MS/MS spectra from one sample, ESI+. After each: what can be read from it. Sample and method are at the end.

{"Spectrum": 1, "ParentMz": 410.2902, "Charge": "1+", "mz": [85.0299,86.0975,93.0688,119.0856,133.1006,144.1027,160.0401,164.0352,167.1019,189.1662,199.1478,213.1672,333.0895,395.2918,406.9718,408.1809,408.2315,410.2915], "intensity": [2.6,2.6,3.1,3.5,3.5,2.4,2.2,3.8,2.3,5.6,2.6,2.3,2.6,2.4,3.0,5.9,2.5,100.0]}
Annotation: acylcarnitine; CAR 16:3;O; C23H39NO5; [M+H]+. Observed at 6.1 min.
Annotated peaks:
- 85.0299 C4H5O2+
- 86.0975 C5H12N+
- 93.0688 C7H9+
- 119.0856 C9H11+
- 133.1006 C10H13+
- 144.1027 C7H14NO2+
- 160.0401 C9H6NO2+
- 164.0352 C8H6NO3+
- 199.1478 C15H19+
- 410.2915 C23H40NO5+ precursor

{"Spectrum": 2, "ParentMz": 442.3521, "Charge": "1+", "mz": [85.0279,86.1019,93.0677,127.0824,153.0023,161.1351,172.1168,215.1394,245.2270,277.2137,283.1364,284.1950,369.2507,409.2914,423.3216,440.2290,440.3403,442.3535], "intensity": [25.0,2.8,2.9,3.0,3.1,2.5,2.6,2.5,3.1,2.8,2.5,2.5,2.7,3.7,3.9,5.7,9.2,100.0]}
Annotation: Lipid: CAR 18:1;O (C25H47NO5, [M+H]+). Observed at 6.0 min.
Annotated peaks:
- 85.0279 C4H5O2+
- 442.3535 C25H48NO5+ precursor

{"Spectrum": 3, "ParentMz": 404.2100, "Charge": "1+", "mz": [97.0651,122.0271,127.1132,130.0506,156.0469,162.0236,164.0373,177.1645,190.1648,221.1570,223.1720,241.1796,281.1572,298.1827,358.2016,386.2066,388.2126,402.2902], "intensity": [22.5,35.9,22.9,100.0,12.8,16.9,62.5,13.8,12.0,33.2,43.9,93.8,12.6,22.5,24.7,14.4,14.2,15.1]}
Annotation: The ion is C19H34NO6S+. Estimated probability 0.91. Observed at 5.4 min.
Annotated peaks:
- 97.0651 C6H9O+
- 122.0271 C3H8NO2S+
- 127.1132 C8H15O+
- 130.0506 C5H8NO3+
- 156.0469 C7H10NOS+
- 162.0236 C5H8NO3S+
- 164.0373 C5H10NO3S+
- 177.1645 C13H21+
- 221.1570 C11H25O2S+
- 241.1796 C14H25O3+
- 281.1572 C16H25O2S+
- 358.2016 C18H32NO4S+

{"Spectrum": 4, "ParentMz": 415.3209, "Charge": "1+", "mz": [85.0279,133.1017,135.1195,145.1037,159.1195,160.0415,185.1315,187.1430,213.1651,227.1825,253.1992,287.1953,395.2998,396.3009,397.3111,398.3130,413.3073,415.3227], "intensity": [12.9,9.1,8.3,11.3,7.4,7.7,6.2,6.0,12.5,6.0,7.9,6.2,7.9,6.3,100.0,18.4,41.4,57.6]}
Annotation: The ion is C27H43O3+. Class: Steroids and steroid derivatives. Estimated probability 0.99. Observed at 5.7 min.
Annotated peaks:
- 85.0279 C4H5O2+
- 133.1017 C10H13+
- 185.1315 C14H17+
- 213.1651 C16H21+
- 397.3111 C27H41O2+
- 415.3227 C27H43O3+ precursor

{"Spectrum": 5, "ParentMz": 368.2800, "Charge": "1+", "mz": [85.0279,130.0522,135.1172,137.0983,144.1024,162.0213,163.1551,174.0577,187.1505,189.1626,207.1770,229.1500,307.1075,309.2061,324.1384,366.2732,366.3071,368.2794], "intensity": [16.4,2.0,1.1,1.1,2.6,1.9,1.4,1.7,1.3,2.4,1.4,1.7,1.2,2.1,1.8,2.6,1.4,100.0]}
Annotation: Level 3: CAR 14:2 | C21H37NO4 | [M+H]+. Observed at 5.9 min.
Annotated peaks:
- 85.0279 C4H5O2+
- 135.1172 C10H15+
- 144.1024 C7H14NO2+
- 189.1626 C14H21+
- 309.2061 C18H29O4+
- 368.2794 C21H38NO4+ precursor

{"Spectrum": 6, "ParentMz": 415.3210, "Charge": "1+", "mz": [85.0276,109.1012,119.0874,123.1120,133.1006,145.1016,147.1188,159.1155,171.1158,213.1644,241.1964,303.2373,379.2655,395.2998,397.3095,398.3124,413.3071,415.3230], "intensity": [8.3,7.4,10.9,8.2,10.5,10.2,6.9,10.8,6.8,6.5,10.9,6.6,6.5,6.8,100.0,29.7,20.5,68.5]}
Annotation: The ion is C27H43O3+. Class: Steroids and steroid derivatives. Estimated probability 1.00. Observed at 5.7 min.
Annotated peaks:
- 85.0276 C4H5O2+
- 109.1012 C8H13+
- 133.1006 C10H13+
- 145.1016 C11H13+
- 159.1155 C12H15+
- 171.1158 C13H15+
- 213.1644 C16H21+
- 241.1964 C18H25+
- 397.3095 C27H41O2+
- 415.3230 C27H43O3+ precursor

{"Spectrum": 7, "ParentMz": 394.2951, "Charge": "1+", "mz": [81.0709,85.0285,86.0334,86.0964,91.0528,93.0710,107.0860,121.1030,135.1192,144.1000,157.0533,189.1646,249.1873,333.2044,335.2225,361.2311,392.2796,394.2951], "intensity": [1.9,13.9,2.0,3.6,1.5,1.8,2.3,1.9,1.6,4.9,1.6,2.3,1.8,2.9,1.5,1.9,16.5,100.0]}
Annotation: acylcarnitine; CAR 16:3; C23H39NO4; [M+H]+. The chain is known only by its carbons and double bonds. Observed at 6.5 min.
Annotated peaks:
- 81.0709 C6H9+
- 85.0285 C4H5O2+
- 86.0964 C5H12N+
- 91.0528 C7H7+
- 93.0710 C7H9+
- 107.0860 C8H11+
- 121.1030 C9H13+
- 189.1646 C14H21+
- 249.1873 C16H25O2+
- 335.2225 C20H31O4+
- 394.2951 C23H40NO4+ precursor

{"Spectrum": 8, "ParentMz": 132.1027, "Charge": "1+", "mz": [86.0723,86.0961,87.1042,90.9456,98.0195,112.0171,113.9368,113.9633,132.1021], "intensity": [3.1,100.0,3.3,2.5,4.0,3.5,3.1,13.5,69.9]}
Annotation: C6H14NO2+; most likely C6H13NO2 as [M+H]+. No structure assigned. Class: Carboxylic acids and derivatives. Estimated probability 0.98. Observed at 6.4 min.
Annotated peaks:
- 86.0961 C5H12N+
- 132.1021 C6H14NO2+ precursor
Ranked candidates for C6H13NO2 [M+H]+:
- Leucine, CC(C)CC(N)C(=O)O 0.45
- Isoleucine, CCC(C)C(N)C(=O)O 0.10
- none of these 0.45

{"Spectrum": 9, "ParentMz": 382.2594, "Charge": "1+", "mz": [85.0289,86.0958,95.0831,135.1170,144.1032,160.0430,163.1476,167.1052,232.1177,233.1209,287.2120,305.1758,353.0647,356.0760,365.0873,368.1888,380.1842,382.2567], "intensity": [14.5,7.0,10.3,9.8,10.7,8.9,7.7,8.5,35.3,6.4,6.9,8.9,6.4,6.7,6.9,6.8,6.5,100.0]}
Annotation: Level 3: CAR 14:3;O | C21H35NO5 | [M+H]+. The places of the oxygens and of any double bond are not determined. Observed at 5.2 min.
Annotated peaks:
- 85.0289 C4H5O2+
- 86.0958 C5H12N+
- 135.1170 C10H15+
- 144.1032 C7H14NO2+
- 163.1476 C12H19+
- 167.1052 C10H15O2+
- 232.1177 C10H18NO5+
- 305.1758 C18H25O4+
- 382.2567 C21H36NO5+ precursor

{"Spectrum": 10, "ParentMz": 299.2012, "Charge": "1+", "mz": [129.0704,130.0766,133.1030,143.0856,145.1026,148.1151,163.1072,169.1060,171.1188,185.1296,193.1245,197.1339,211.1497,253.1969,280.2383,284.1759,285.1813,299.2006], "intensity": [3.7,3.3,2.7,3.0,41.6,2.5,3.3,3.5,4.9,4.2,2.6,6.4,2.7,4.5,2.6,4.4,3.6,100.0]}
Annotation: The ion is C20H27O2+. Estimated probability 0.91. Observed at 5.8 min.
Annotated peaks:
- 129.0704 C10H9+
- 143.0856 C11H11+
- 145.1026 C11H13+
- 171.1188 C13H15+
- 193.1245 C12H17O2+
- 197.1339 C15H17+
- 211.1497 C16H19+
- 253.1969 C19H25+
- 299.2006 C20H27O2+ precursor

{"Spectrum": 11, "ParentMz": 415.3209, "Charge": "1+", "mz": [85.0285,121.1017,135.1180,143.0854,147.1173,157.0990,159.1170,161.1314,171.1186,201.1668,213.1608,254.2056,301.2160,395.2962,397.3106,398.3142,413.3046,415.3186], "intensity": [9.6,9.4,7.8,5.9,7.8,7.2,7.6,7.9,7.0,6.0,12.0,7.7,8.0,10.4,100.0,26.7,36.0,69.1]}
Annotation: The ion is C27H43O3+. Class: Steroids and steroid derivatives. Estimated probability 1.00. Observed at 5.7 min.
Annotated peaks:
- 85.0285 C4H5O2+
- 121.1017 C9H13+
- 135.1180 C10H15+
- 143.0854 C11H11+
- 147.1173 C11H15+
- 159.1170 C12H15+
- 161.1314 C12H17+
- 171.1186 C13H15+
- 301.2160 C20H29O2+
- 397.3106 C27H41O2+
- 415.3186 C27H43O3+ precursor

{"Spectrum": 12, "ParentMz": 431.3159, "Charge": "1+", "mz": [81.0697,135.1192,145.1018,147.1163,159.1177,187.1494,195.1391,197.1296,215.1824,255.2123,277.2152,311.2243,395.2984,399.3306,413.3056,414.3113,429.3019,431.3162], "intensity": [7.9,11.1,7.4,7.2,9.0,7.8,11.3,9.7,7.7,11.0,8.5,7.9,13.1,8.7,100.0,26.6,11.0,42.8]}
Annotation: The ion is C27H43O4+. Class: Steroids and steroid derivatives. Estimated probability 0.96. Observed at 4.8 min.
Annotated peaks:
- 81.0697 C6H9+
- 145.1018 C11H13+
- 147.1163 C11H15+
- 159.1177 C12H15+
- 187.1494 C14H19+
- 195.1391 C12H19O2+
- 255.2123 C19H27+
- 277.2152 C18H29O2+
- 311.2243 C18H31O4+
- 395.2984 C27H39O2+
- 413.3056 C27H41O3+
- 431.3162 C27H43O4+ precursor

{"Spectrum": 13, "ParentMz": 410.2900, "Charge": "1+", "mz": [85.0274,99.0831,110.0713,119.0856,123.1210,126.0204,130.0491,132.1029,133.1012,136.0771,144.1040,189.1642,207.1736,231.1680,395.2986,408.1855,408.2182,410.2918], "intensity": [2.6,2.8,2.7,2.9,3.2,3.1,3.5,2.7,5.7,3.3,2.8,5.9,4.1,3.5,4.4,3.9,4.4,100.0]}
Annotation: Lipid: CAR 16:3;O (C23H39NO5, [M+H]+). Observed at 6.2 min.
Annotated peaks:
- 85.0274 C4H5O2+
- 119.0856 C9H11+
- 130.0491 C5H8NO3+
- 132.1029 C6H14NO2+
- 133.1012 C10H13+
- 136.0771 C8H10NO+
- 189.1642 C14H21+
- 207.1736 C14H23O+
- 410.2918 C23H40NO5+ precursor

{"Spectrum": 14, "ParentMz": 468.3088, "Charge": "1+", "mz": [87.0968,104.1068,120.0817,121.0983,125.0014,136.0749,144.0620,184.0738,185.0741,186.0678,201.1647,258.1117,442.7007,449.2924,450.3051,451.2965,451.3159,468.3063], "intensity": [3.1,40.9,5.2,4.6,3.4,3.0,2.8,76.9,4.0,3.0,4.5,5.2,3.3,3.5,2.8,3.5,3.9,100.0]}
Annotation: [M+H]+ of LPC 14:0, C22H46NO7P (rule-based lipid annotation). Observed at 6.5 min.
Annotated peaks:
- 104.1068 C5H14NO+
- 120.0817 C8H10N+
- 125.0014 C2H6O4P+
- 201.1647 C15H21+
- 258.1117 C8H21NO6P+
- 468.3063 C22H47NO7P+ precursor

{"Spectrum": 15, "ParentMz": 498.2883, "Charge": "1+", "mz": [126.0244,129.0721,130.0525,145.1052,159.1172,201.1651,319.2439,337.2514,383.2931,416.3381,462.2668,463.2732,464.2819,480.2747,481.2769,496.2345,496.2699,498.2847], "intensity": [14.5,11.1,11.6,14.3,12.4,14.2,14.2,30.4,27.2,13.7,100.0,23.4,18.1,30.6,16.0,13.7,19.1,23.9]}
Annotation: The ion is C26H44NO6S+. Class: Steroids and steroid derivatives. Estimated probability 0.98. Observed at 5.3 min.
Annotated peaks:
- 129.0721 C7H13S+
- 145.1052 C8H17S+
- 159.1172 C12H15+
- 201.1651 C15H21+
- 337.2514 C24H33O+
- 462.2668 C26H40NO4S+
- 480.2747 C26H42NO5S+
- 498.2847 C26H44NO6S+ precursor

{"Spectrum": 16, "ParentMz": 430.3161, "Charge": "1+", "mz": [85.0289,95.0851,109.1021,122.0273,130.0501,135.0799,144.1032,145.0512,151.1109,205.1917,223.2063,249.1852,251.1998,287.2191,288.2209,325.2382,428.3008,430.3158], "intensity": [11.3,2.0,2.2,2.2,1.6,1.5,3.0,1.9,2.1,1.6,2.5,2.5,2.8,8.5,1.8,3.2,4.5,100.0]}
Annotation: CAR 16:1;O2, C23H43NO6, [M+H]+; acylcarnitine by its class-specific fragments. Observed at 5.4 min.
Annotated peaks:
- 85.0289 C4H5O2+
- 95.0851 C7H11+
- 109.1021 C8H13+
- 130.0501 C5H8NO3+
- 135.0799 C9H11O+
- 144.1032 C7H14NO2+
- 145.0512 C6H9O4+
- 151.1109 C10H15O+
- 223.2063 C15H27O+
- 251.1998 C16H27O2+
- 287.2191 C16H31O4+
- 325.2382 C19H33O4+
- 430.3158 C23H44NO6+ precursor

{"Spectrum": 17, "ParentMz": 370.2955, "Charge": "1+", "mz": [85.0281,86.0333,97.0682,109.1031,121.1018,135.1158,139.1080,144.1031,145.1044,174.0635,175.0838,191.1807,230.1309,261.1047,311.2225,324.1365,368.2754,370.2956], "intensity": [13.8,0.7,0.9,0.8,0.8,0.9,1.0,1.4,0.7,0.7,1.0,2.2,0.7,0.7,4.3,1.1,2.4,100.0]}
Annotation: Fragments are those of a acylcarnitine. Mass fits CAR 14:1, C21H39NO4, as [M+H]+. Double-bond position and branching are not determined. Observed at 6.5 min.
Annotated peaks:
- 85.0281 C4H5O2+
- 121.1018 C9H13+
- 135.1158 C10H15+
- 144.1031 C7H14NO2+
- 191.1807 C14H23+
- 311.2225 C18H31O4+
- 370.2956 C21H40NO4+ precursor

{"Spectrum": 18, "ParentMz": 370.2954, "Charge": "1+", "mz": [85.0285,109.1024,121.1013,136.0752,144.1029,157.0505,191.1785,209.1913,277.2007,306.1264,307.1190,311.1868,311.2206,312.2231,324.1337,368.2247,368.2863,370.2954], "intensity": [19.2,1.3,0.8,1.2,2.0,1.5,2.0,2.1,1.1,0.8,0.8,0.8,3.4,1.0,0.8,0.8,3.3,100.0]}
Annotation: Lipid: CAR 14:1 (C21H39NO4, [M+H]+). The chain is known only by its carbons and double bonds. Observed at 6.5 min.
Annotated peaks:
- 85.0285 C4H5O2+
- 109.1024 C8H13+
- 121.1013 C9H13+
- 136.0752 C8H10NO+
- 144.1029 C7H14NO2+
- 157.0505 C7H9O4+
- 191.1785 C14H23+
- 209.1913 C14H25O+
- 311.2206 C18H31O4+
- 370.2954 C21H40NO4+ precursor

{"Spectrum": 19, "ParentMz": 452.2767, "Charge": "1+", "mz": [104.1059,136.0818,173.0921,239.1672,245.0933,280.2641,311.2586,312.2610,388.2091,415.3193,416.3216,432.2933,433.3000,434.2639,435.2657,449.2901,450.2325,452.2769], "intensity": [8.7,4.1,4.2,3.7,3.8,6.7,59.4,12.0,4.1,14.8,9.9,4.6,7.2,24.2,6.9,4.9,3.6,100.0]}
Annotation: Fragments are those of a lysophosphatidylethanolamine. Mass fits LPE 16:1, C21H42NO7P, as [M+H]+. Double-bond position and branching are not determined. Observed at 6.7 min.
Annotated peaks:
- 245.0933 C11H18O4P+
- 280.2641 C18H34NO+
- 311.2586 C19H35O3+
- 434.2639 C21H41NO6P+
- 452.2769 C21H43NO7P+ precursor

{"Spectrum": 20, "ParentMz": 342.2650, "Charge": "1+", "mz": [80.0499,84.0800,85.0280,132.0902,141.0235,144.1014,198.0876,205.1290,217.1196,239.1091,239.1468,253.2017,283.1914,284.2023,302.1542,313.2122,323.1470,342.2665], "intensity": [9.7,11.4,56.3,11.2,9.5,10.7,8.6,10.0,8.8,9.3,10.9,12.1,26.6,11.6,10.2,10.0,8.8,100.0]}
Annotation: Lipid: CAR 12:1 (C19H35NO4, [M+H]+). Observed at 5.7 min.
Annotated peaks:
- 80.0499 C5H6N+
- 84.0800 C5H10N+
- 85.0280 C4H5O2+
- 144.1014 C7H14NO2+
- 283.1914 C16H27O4+
- 342.2665 C19H36NO4+ precursor

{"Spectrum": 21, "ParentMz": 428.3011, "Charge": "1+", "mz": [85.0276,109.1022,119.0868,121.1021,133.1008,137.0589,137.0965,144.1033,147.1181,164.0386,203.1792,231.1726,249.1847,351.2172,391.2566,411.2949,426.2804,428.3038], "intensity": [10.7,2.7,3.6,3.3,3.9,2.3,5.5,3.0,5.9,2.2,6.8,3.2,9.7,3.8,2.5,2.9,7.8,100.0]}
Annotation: Level 3: CAR 16:2;O2 | C23H41NO6 | [M+H]+. The places of the oxygens and of any double bond are not determined. Observed at 5.2 min.
Annotated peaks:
- 85.0276 C4H5O2+
- 109.1022 C8H13+
- 119.0868 C9H11+
- 121.1021 C9H13+
- 133.1008 C10H13+
- 137.0589 C8H9O2+
- 137.0965 C9H13O+
- 144.1033 C7H14NO2+
- 147.1181 C11H15+
- 203.1792 C15H23+
- 231.1726 C16H23O+
- 249.1847 C16H25O2+
- 351.2172 C20H31O5+
- 428.3038 C23H42NO6+ precursor

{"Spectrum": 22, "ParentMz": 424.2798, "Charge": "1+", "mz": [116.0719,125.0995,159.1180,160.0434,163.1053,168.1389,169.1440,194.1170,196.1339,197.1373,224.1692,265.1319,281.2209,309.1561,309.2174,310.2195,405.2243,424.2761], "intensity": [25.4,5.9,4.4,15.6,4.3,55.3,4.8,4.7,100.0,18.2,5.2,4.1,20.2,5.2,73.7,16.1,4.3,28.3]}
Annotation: C22H38N3O5+; most likely C22H37N3O5 as [M+H]+. No structure assigned. Estimated probability 0.93. Observed at 4.6 min.
Annotated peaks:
- 116.0719 C5H10NO2+
- 159.1180 C12H15+
- 168.1389 C10H18NO+
- 194.1170 C11H16NO2+
- 196.1339 C11H18NO2+
- 281.2209 C16H29N2O2+
- 309.2174 C17H29N2O3+
- 424.2761 C22H38N3O5+ precursor

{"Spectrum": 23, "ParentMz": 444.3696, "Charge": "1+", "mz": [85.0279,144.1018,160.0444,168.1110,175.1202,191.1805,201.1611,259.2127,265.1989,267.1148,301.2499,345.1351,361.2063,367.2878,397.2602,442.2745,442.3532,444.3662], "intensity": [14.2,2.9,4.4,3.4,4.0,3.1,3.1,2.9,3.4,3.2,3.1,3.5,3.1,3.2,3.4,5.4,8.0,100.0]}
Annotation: [M+H]+ of CAR 18:0;O, C25H49NO5 (rule-based lipid annotation). Only the carbons, unsaturation and extra oxygens of the chain are known. Observed at 6.4 min.
Annotated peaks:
- 85.0279 C4H5O2+
- 144.1018 C7H14NO2+
- 191.1805 C14H23+
- 265.1989 C13H29O5+
- 367.2878 C22H39O4+
- 444.3662 C25H50NO5+ precursor

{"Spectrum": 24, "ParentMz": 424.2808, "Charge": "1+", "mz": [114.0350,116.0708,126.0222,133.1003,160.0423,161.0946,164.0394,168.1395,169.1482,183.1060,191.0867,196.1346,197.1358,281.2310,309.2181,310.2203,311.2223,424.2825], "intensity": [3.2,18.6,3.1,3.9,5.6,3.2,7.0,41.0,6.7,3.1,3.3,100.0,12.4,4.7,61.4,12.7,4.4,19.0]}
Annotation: C22H38N3O5+; most likely C22H37N3O5 as [M+H]+. No structure assigned. Estimated probability 0.93. Observed at 4.6 min.
Annotated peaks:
- 116.0708 C5H10NO2+
- 168.1395 C10H18NO+
- 196.1346 C11H18NO2+
- 309.2181 C17H29N2O3+
- 424.2825 C22H38N3O5+ precursor

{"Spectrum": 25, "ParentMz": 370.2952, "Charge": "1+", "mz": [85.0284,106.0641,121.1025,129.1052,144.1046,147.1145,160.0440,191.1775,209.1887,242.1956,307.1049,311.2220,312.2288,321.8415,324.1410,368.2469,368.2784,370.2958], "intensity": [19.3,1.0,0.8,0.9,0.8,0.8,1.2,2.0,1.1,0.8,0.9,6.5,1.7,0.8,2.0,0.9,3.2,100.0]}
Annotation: The ion is C21H40NO4+. Estimated probability 0.99. Observed at 6.4 min.
Annotated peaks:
- 85.0284 C4H5O2+
- 106.0641 C7H8N+
- 121.1025 C9H13+
- 191.1775 C14H23+
- 209.1887 C14H25O+
- 311.2220 C18H31O4+
- 370.2958 C21H40NO4+ precursor

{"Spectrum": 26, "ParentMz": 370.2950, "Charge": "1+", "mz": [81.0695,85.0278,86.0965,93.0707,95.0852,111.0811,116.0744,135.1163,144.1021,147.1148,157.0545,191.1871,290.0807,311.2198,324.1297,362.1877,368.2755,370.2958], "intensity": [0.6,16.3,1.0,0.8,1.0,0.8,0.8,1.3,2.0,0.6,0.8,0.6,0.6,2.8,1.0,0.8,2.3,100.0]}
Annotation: CAR 14:1, C21H39NO4, [M+H]+; acylcarnitine by its class-specific fragments. Double-bond position and branching are not determined. Observed at 6.5 min.
Annotated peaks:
- 85.0278 C4H5O2+
- 86.0965 C5H12N+
- 93.0707 C7H9+
- 95.0852 C7H11+
- 111.0811 C7H11O+
- 135.1163 C10H15+
- 144.1021 C7H14NO2+
- 311.2198 C18H31O4+
- 370.2958 C21H40NO4+ precursor

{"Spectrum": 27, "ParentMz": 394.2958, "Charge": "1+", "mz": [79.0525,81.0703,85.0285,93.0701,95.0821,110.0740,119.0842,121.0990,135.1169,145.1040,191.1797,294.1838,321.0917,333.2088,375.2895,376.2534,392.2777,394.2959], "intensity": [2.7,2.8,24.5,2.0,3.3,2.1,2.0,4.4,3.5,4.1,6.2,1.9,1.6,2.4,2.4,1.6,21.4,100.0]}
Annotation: The ion is C23H40NO4+. Class: Fatty Acyls. Estimated probability 1.00. Observed at 6.5 min.
Annotated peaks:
- 81.0703 C6H9+
- 85.0285 C4H5O2+
- 93.0701 C7H9+
- 119.0842 C9H11+
- 135.1169 C10H15+
- 191.1797 C14H23+
- 394.2959 C23H40NO4+ precursor

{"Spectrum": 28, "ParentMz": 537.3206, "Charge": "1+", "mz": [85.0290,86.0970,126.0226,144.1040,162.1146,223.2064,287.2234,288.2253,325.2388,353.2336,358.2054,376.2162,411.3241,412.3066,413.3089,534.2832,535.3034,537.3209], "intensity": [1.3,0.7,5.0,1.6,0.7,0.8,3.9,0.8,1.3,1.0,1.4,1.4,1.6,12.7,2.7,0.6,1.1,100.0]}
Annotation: C25H49N2O8S+; most likely C25H48N2O8S as [M+H]+. No structure assigned. Class: Fatty Acyls. Estimated probability 0.94. Observed at 4.6 min.
Annotated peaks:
- 85.0290 C4H5O2+
- 86.0970 C5H12N+
- 126.0226 C2H8NO3S+
- 223.2064 C15H27O+
- 287.2234 C16H31O4+
- 325.2388 C19H33O4+
- 358.2054 C18H32NO4S+
- 376.2162 C18H34NO5S+
- 411.3241 C23H43N2O4+
- 412.3066 C23H42NO5+
- 537.3209 C25H49N2O8S+ precursor
Ranked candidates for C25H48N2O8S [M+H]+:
- C[N+](C)(C)CC(CC(=O)[O-])OC(=O)CCCCCCCCCCCCCCC(=O)NCCS(=O)(=O)O (in silico) 0.22
- none of these 0.78

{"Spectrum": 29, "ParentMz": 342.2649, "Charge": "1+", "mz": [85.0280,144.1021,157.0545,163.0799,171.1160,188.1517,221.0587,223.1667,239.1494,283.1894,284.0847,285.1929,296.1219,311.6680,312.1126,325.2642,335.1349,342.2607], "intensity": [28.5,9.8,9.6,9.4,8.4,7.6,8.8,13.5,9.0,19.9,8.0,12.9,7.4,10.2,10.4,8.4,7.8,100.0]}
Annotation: Fragments are those of a acylcarnitine. Mass fits CAR 12:1, C19H35NO4, as [M+H]+. Observed at 5.7 min.
Annotated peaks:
- 85.0280 C4H5O2+
- 144.1021 C7H14NO2+
- 171.1160 C13H15+
- 283.1894 C16H27O4+
- 342.2607 C19H36NO4+ precursor

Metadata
Species: Mus musculus
Instrument: maXis
Preparation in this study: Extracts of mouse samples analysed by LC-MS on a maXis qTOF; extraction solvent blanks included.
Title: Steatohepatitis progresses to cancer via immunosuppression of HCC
Keywords: HCC, NAFLD, NASH
